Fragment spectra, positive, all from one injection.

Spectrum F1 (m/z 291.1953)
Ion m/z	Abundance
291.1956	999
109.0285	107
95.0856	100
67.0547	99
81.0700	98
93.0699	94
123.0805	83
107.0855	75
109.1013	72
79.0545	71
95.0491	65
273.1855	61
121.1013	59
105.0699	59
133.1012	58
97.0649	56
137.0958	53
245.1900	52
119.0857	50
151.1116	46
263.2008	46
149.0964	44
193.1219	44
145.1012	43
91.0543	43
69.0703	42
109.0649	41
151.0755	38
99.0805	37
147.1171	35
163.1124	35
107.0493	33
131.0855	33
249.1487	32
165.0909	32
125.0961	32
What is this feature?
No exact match. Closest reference: FA 18:3;O2 ([M+H-H2O]+ 293.2111), shifted by -2.0157 (-H2). Ion formula C18H27O3+. The scaffold is a hypothesis. Retention 280 s.
Annotated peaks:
- 67.0547 = C5H7+
- 69.0703 = C5H9+
- 79.0545 = C6H7+
- 81.0700 = C6H9+
- 91.0543 = C7H7+
- 93.0699 = C7H9+
- 95.0491 = C6H7O+
- 95.0856 = C7H11+
- 97.0649 = C6H9O+
- 105.0699 = C8H9+
- 107.0493 = C7H7O+
- 107.0855 = C8H11+
- 109.0649 = C7H9O+
- 109.1013 = C8H13+
- 119.0857 = C9H11+
- 121.1013 = C9H13+
- 123.0805 = C8H11O+
- 125.0961 = C8H13O+
- 131.0855 = C10H11+
- 133.1012 = C10H13+
- 137.0958 = C9H13O+
- 145.1012 = C11H13+
- 147.1171 = C11H15+
- 149.0964 = C10H13O+
- 151.1116 = C10H15O+
- 163.1124 = C11H15O+
- 273.1855 = C18H25O2+ (loss of H2O)
- 291.1956 = C18H27O3+ precursor

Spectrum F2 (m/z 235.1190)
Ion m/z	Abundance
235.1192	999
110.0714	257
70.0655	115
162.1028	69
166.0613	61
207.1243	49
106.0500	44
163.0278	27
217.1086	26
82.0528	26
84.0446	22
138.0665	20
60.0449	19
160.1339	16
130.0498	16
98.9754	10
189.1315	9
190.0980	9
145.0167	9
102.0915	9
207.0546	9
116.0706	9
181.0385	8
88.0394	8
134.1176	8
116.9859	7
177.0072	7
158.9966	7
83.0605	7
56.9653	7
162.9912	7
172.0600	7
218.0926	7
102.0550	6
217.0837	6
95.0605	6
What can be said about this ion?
The ion is C11H15N4O2+. Likely class: Carboxylic acids and derivatives. Confidence 1.00. Retention 21 s.
Annotated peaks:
- 60.0449 = C2H6NO+
- 70.0655 = C4H8N+
- 84.0446 = C4H6NO+
- 110.0714 = C5H8N3+
- 138.0665 = C6H8N3O+ (loss of C5H7NO)
- 162.1028 = C9H12N3+ (loss of C2H3NO2)
- 166.0613 = C7H8N3O2+ (loss of C4H7N)
- 207.1243 = C10H15N4O+ (loss of CO)
- 217.1086 = C11H13N4O+ (loss of H2O)
- 235.1192 = C11H15N4O2+ precursor

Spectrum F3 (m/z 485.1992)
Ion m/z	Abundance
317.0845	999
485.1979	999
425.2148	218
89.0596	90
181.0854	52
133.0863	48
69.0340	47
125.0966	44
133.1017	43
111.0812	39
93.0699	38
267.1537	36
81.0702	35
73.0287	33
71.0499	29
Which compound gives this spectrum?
Likely formula C21H34O11 ([M+Na]+, ion C21H34NaO11+). Confidence 0.93. Retention 205 s.
Annotated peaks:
- 69.0340 = C4H5O+
- 89.0596 = C4H9O2+
- 125.0966 = C8H13O+
- 133.0863 = C6H13O3+
- 133.1017 = C10H13+
- 181.0854 = C10H13O3+
- 317.0845 = C11H18NaO9+
- 485.1979 = C21H34NaO11+ precursor

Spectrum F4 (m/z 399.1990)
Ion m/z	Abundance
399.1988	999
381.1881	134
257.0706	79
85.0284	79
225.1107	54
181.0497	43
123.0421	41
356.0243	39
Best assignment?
The ion is C18H32NaO8+. Confidence 0.94. Retention 152 s.
Annotated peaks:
- 85.0284 = C4H5O2+
- 123.0421 = C5H8NaO2+
- 181.0497 = C9H9O4+
- 225.1107 = C10H18NaO4+
- 381.1881 = C18H30NaO7+ (loss of H2O)
- 399.1988 = C18H32NaO8+ precursor

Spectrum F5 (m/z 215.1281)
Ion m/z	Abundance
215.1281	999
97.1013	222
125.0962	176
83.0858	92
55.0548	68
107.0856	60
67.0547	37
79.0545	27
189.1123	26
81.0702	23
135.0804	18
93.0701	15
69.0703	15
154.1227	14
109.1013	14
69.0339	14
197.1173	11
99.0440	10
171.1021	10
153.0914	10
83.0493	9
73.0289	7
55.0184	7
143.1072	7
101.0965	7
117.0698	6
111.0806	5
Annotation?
The ion is C11H19O4+. Confidence 1.00. Retention 181 s.
Annotated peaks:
- 55.0548 = C4H7+
- 67.0547 = C5H7+
- 69.0339 = C4H5O+
- 69.0703 = C5H9+
- 79.0545 = C6H7+
- 81.0702 = C6H9+
- 83.0493 = C5H7O+
- 83.0858 = C6H11+
- 93.0701 = C7H9+
- 97.1013 = C7H13+
- 99.0440 = C5H7O2+
- 107.0856 = C8H11+
- 109.1013 = C8H13+
- 125.0962 = C8H13O+ (loss of C3H6O3)
- 135.0804 = C9H11O+ (loss of C2H8O3)
- 153.0914 = C9H13O2+ (loss of C2H6O2)
- 171.1021 = C9H15O3+ (loss of C2H4O)
- 189.1123 = C9H17O4+ (loss of C2H2)
- 197.1173 = C11H17O3+ (loss of H2O)
- 215.1281 = C11H19O4+ precursor

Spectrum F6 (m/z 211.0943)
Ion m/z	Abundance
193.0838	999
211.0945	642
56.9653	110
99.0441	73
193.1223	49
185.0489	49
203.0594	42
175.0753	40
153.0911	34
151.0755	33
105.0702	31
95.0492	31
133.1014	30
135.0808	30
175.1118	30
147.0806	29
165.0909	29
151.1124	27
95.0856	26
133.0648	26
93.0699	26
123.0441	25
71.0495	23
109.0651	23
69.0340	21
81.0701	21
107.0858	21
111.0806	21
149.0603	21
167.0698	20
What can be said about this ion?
Likely formula C9H16O4 ([M+Na]+, ion C9H16NaO4+). Confidence 0.93. Retention 135 s.
Annotated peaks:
- 99.0441 = C5H7O2+
- 193.0838 = C9H14NaO3+ (loss of H2O)
- 211.0945 = C9H16NaO4+ precursor

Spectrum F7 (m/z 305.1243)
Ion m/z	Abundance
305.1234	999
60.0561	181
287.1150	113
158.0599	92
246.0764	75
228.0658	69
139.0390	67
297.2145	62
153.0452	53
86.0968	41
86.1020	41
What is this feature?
Best ion formula, uncertain: C14H17N4O4+. Confidence 0.75. Retention 36 s.
Annotated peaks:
- 86.0968 = C5H12N+
- 139.0390 = C7H7O3+
- 158.0599 = C10H8NO+
- 228.0658 = C13H10NO3+ (loss of CH7N3O)
- 246.0764 = C13H12NO4+ (loss of CH5N3)
- 287.1150 = C14H15N4O3+ (loss of H2O)
- 305.1234 = C14H17N4O4+ precursor

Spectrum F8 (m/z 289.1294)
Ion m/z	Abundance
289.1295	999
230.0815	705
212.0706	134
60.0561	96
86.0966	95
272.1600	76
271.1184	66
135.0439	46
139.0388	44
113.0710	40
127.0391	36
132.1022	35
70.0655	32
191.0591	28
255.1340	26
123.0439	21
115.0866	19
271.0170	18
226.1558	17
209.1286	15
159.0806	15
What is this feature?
Best ion formula, uncertain: C14H17N4O3+. Confidence 0.51. Retention 31 s.
Annotated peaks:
- 70.0655 = C4H8N+
- 86.0966 = C5H12N+
- 113.0710 = C5H9N2O+
- 127.0391 = C6H7O3+
- 135.0439 = C8H7O2+
- 139.0388 = C7H7O3+
- 212.0706 = C13H10NO2+ (loss of CH7N3O)
- 230.0815 = C13H12NO3+ (loss of CH5N3)
- 271.1184 = C14H15N4O2+ (loss of H2O)
- 289.1295 = C14H17N4O3+ precursor

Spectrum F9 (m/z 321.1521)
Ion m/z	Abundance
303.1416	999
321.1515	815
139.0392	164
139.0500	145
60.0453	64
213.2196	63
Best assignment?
The ion is C12H26NaO8+. Confidence 0.92. Retention 44 s.
Annotated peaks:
- 139.0392 = C7H7O3+
- 303.1416 = C12H24NaO7+ (loss of H2O)
- 321.1515 = C12H26NaO8+ precursor

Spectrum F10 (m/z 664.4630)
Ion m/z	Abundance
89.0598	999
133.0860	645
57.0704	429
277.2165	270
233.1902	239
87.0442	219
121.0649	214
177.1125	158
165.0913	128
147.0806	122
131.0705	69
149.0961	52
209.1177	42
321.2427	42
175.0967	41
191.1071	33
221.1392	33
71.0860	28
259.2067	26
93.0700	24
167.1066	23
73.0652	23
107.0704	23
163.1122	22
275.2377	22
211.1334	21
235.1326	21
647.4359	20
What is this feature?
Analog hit: Nonoxynol-9 | CCCCCCCCCc1ccc(OCCOCCOCCOCCOCCOCCOCCOCCOCCO)cc1 | [M+NH4]+ | delta +30.0106 | +CH2O. Ion C34H66NO11+, neutral C34H62O11. The formula is firmer than the structure. Retention 322 s.
Annotated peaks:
- 57.0704 = C4H9+
- 71.0860 = C5H11+
- 87.0442 = C4H7O2+
- 89.0598 = C4H9O2+
- 93.0700 = C7H9+
- 107.0704 = C4H11O3+
- 121.0649 = C8H9O+
- 131.0705 = C6H11O3+
- 133.0860 = C6H13O3+
- 147.0806 = C10H11O+
- 149.0961 = C10H13O+
- 163.1122 = C11H15O+
- 165.0913 = C10H13O2+
- 175.0967 = C8H15O4+
- 177.1125 = C8H17O4+
- 191.1071 = C12H15O2+
- 209.1177 = C12H17O3+
- 211.1334 = C12H19O3+
- 221.1392 = C10H21O5+
- 277.2165 = C18H29O2+
- 321.2427 = C20H33O3+
- 647.4359 = C34H63O11+ (loss of NH3)

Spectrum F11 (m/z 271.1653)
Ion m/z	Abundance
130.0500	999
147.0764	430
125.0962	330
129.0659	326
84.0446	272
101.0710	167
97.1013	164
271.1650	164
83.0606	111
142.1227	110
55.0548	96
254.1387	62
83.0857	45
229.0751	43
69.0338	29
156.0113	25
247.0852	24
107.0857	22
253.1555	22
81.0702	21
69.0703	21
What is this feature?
Likely formula C13H22N2O4 ([M+H]+, ion C13H23N2O4+). Likely class: Carboxylic acids and derivatives. Confidence 0.91. Retention 173 s.
Annotated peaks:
- 55.0548 = C4H7+
- 83.0606 = C4H7N2+
- 83.0857 = C6H11+
- 84.0446 = C4H6NO+
- 97.1013 = C7H13+
- 101.0710 = C4H9N2O+
- 125.0962 = C8H13O+
- 129.0659 = C5H9N2O2+
- 130.0500 = C5H8NO3+
- 142.1227 = C8H16NO+
- 147.0764 = C5H11N2O3+
- 254.1387 = C13H20NO4+ (loss of NH3)
- 271.1650 = C13H23N2O4+ precursor

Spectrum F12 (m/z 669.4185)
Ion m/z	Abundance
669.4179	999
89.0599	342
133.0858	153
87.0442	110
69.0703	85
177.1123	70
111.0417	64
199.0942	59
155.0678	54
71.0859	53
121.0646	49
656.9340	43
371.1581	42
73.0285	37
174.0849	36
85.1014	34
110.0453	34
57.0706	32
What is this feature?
Likely formula C34H62O11 ([M+Na]+, ion C34H62NaO11+). This ion alone may not settle the call. Confidence 0.93. Retention 323 s.
Annotated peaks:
- 57.0706 = C4H9+
- 69.0703 = C5H9+
- 71.0859 = C5H11+
- 73.0285 = C3H5O2+
- 85.1014 = C6H13+
- 87.0442 = C4H7O2+
- 89.0599 = C4H9O2+
- 111.0417 = C4H8NaO2+
- 121.0646 = C8H9O+
- 133.0858 = C6H13O3+
- 155.0678 = C6H12NaO3+
- 177.1123 = C8H17O4+
- 199.0942 = C8H16NaO4+
- 669.4179 = C34H62NaO11+ precursor

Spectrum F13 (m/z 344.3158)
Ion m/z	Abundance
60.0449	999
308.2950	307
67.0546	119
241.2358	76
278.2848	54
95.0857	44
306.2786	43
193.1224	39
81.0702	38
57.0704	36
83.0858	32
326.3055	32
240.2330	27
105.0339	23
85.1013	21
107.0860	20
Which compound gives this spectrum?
Likely formula C20H41NO3 ([M+H]+, ion C20H42NO3+). Confidence 0.96. Retention 299 s.
Annotated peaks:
- 60.0449 = C2H6NO+
- 67.0546 = C5H7+
- 95.0857 = C7H11+
- 278.2848 = C19H36N+ (loss of CH6O3)
- 308.2950 = C20H38NO+ (loss of 2 H2O)

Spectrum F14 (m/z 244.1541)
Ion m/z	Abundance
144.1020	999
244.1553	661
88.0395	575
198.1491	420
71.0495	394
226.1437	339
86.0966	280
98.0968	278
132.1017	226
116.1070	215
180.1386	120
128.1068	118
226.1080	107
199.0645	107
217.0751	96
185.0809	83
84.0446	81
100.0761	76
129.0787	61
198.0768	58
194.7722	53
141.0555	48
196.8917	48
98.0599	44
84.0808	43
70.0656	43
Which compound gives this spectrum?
The ion is C12H22NO4+. Likely class: Carboxylic acids and derivatives. Confidence 1.00. Retention 42 s.
Annotated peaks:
- 70.0656 = C4H8N+
- 71.0495 = C4H7O+
- 84.0446 = C4H6NO+
- 84.0808 = C5H10N+
- 86.0966 = C5H12N+
- 88.0395 = C3H6NO2+
- 98.0599 = C5H8NO+
- 98.0968 = C6H12N+
- 100.0761 = C5H10NO+
- 116.1070 = C6H14NO+
- 128.1068 = C7H14NO+
- 132.1017 = C6H14NO2+
- 141.0555 = C7H9O3+
- 144.1020 = C7H14NO2+
- 180.1386 = C11H18NO+ (loss of CH2O2 + H2O)
- 185.0809 = C9H13O4+ (loss of C3H9N)
- 198.1491 = C11H20NO2+ (loss of CH2O2)
- 226.1437 = C12H20NO3+ (loss of H2O)
- 244.1553 = C12H22NO4+ precursor

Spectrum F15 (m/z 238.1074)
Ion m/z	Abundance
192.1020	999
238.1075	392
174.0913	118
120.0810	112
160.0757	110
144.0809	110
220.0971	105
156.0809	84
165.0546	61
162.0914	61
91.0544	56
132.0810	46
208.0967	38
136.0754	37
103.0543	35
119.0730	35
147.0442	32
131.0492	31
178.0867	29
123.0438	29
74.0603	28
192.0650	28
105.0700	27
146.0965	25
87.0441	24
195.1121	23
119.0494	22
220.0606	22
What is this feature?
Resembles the [M+H]+ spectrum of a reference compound (O=C(O)C(Cc1ccccc1)NCC(O)CO, m/z 240.1230); the precursor differs by -H2. So [M+H]+ of C12H15NO4. The scaffold is a hypothesis. Retention 28 s.
Annotated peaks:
- 74.0603 = C3H8NO+
- 91.0544 = C7H7+
- 103.0543 = C8H7+
- 105.0700 = C8H9+
- 120.0810 = C8H10N+
- 131.0492 = C9H7O+
- 132.0810 = C9H10N+
- 144.0809 = C10H10N+ (loss of C2H6O4)
- 146.0965 = C10H12N+ (loss of C2H4O4)
- 156.0809 = C11H10N+ (loss of CH6O4)
- 174.0913 = C11H12NO+ (loss of CH2O2 + H2O)
- 178.0867 = C10H12NO2+ (loss of C2H4O2)
- 192.0650 = C10H10NO3+ (loss of C2H6O)
- 192.1020 = C11H14NO2+ (loss of CH2O2)
- 220.0971 = C12H14NO3+ (loss of H2O)
- 238.1075 = C12H16NO4+ precursor

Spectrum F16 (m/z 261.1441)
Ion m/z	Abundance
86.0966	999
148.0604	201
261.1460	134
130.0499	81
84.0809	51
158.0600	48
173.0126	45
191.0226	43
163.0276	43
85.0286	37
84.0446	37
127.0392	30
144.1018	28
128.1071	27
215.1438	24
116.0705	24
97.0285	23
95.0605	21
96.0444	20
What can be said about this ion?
Formula C11H20N2O5, ion [M+H]+. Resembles Leu-Glu (CC(C)CC(N)C(=O)NC(CCC(=O)O)C(=O)O) but not peak for peak; possibly an isomer. Compound class: Organic acids and derivatives > Carboxylic acids and derivatives. Retention 26 s.
Annotated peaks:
- 84.0446 = C4H6NO+
- 84.0809 = C5H10N+
- 85.0286 = C4H5O2+
- 86.0966 = C5H12N+
- 116.0705 = C5H10NO2+
- 130.0499 = C5H8NO3+
- 148.0604 = C5H10NO4+
- 261.1460 = C11H21N2O5+ precursor

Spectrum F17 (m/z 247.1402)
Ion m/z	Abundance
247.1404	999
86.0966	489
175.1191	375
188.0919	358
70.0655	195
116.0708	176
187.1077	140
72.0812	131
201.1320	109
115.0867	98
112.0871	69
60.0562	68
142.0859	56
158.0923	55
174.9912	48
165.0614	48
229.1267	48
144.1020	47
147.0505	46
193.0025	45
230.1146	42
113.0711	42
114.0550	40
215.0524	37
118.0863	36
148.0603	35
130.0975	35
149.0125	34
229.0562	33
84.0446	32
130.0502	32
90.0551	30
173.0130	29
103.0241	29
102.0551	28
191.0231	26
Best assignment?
Likely formula C9H18N4O4 ([M+H]+, ion C9H19N4O4+). Confidence 0.82. Retention 23 s.
Annotated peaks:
- 70.0655 = C4H8N+
- 72.0812 = C4H10N+
- 84.0446 = C4H6NO+
- 86.0966 = C5H12N+
- 90.0551 = C3H8NO2+
- 102.0551 = C4H8NO2+
- 112.0871 = C5H10N3+
- 113.0711 = C5H9N2O+
- 114.0550 = C5H8NO2+
- 115.0867 = C5H11N2O+
- 116.0708 = C5H10NO2+
- 118.0863 = C5H12NO2+
- 130.0502 = C5H8NO3+
- 130.0975 = C5H12N3O+
- 142.0859 = C7H12NO2+
- 144.1020 = C7H14NO2+
- 148.0603 = C5H10NO4+ (loss of C4H9N3)
- 158.0923 = C6H12N3O2+ (loss of C3H7NO2)
- 175.1191 = C6H15N4O2+ (loss of C3H4O2)
- 187.1077 = C8H15N2O3+ (loss of CH4N2O)
- 188.0919 = C8H14NO4+ (loss of CH5N3)
- 230.1146 = C9H16N3O4+ (loss of NH3)
- 247.1404 = C9H19N4O4+ precursor
Structure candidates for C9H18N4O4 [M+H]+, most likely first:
- CC(O)C(=O)NC(CCCNC(=N)N)C(=O)O (in silico) (0.17)
- Octopine, CC(NC(CCCNC(=N)N)C(=O)O)C(=O)O (0.03)
- other (0.80)

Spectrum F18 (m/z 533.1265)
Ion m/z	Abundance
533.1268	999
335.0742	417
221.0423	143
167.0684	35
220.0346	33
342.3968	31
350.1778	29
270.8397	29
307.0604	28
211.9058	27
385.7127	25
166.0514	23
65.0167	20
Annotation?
The ion is C23H26NaO13+. Confidence 0.91. Retention 160 s.
Annotated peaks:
- 167.0684 = C7H12NaO3+
- 221.0423 = C9H10NaO5+
- 335.0742 = C14H16NaO8+
- 533.1268 = C23H26NaO13+ precursor
Structure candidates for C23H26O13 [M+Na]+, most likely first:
- COc1cc(C(=O)O)ccc1OC1OC(COC(=O)c2cc(OC)c(O)c(OC)c2)C(O)C(O)C1O (0.07)
- COc1cc(C(=O)OCC2OC(Oc3cccc(C(=O)O)c3OC)C(O)C(O)C2O)cc(OC)c1O (0.04)
- other (0.89)

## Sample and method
Organism: Homo sapiens
MS platform: Q Exactive
Treatment: bacteriophage therapy with antibiotics
Material: skin swab
Extract: ethanol-water (1:1)
Method: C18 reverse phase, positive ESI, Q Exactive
Clinical group: Staphylococcus aureus device infection
Time: day 15
Dataset: Bacteriophage
MassIVE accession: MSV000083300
